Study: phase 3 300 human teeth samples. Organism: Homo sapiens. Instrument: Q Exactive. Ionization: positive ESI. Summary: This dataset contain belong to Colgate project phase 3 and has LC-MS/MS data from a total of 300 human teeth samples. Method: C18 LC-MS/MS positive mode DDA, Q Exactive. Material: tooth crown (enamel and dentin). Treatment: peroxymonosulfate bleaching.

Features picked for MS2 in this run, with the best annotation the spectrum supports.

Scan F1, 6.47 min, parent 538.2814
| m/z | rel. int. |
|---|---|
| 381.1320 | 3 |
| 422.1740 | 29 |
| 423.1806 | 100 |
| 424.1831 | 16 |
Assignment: No confident match or formula.

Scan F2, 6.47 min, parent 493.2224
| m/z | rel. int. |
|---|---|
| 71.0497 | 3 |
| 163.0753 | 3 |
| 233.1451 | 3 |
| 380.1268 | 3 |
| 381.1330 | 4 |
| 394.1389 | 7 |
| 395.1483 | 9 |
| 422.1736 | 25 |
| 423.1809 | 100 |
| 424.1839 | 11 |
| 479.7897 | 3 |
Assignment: Unassigned.

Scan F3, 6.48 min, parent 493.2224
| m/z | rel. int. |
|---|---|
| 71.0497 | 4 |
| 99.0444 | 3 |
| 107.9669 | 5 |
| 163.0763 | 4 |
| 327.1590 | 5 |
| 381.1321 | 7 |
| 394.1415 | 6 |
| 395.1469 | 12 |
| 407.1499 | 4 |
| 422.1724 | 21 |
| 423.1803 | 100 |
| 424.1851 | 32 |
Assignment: No confident match or formula.

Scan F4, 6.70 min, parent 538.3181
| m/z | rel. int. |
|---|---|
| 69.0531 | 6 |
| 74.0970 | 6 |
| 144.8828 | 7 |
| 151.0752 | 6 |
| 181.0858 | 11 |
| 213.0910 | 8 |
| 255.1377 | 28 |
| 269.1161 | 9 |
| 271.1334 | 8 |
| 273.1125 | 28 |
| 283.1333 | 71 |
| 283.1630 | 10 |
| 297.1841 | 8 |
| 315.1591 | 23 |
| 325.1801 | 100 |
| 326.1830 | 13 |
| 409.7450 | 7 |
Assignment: No annotation.

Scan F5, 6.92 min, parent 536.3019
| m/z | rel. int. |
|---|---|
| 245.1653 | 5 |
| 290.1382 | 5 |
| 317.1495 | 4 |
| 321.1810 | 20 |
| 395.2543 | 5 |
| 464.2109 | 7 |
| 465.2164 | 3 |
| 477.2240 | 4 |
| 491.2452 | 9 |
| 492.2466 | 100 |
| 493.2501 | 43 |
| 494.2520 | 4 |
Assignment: No annotation.

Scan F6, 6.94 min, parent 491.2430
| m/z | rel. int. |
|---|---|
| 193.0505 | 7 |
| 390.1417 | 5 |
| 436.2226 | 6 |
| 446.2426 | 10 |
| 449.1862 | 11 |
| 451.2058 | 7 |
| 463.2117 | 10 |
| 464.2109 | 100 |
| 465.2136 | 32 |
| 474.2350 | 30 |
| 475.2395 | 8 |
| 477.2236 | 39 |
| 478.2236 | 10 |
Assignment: Unassigned.

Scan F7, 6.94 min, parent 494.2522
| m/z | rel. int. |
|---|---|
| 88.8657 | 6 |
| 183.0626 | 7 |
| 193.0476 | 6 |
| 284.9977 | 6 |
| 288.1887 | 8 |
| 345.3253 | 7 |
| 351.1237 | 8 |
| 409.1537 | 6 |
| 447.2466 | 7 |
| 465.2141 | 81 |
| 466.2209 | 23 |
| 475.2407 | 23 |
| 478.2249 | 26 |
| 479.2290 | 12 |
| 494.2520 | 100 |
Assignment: Not annotated.

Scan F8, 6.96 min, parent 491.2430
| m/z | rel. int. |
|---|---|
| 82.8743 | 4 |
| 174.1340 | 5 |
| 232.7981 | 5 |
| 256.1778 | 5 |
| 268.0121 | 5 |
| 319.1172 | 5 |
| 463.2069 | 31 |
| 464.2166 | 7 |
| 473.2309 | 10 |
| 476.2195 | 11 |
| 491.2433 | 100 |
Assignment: No confident match or formula.

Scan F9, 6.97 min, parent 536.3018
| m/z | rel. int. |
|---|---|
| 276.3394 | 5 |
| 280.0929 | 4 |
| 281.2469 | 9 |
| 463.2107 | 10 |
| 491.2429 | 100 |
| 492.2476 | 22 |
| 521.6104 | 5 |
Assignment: Unknown.

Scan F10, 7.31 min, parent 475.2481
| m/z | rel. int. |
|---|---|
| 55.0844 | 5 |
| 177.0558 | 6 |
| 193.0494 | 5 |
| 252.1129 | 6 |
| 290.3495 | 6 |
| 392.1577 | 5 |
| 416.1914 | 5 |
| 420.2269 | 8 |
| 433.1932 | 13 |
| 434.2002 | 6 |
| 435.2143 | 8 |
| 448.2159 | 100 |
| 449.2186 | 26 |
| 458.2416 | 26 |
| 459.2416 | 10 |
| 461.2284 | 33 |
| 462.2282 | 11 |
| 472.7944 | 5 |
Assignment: Not annotated.

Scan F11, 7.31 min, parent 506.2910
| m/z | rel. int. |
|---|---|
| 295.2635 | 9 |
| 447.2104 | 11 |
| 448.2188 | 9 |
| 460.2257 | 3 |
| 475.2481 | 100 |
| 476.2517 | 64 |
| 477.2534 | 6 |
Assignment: No confident match or formula.

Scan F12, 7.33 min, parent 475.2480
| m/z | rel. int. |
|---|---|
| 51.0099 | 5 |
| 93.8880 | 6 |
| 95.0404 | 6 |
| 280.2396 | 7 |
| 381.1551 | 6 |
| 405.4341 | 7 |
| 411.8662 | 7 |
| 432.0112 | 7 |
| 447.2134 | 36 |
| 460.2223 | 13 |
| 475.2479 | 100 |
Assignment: No confident match or formula.
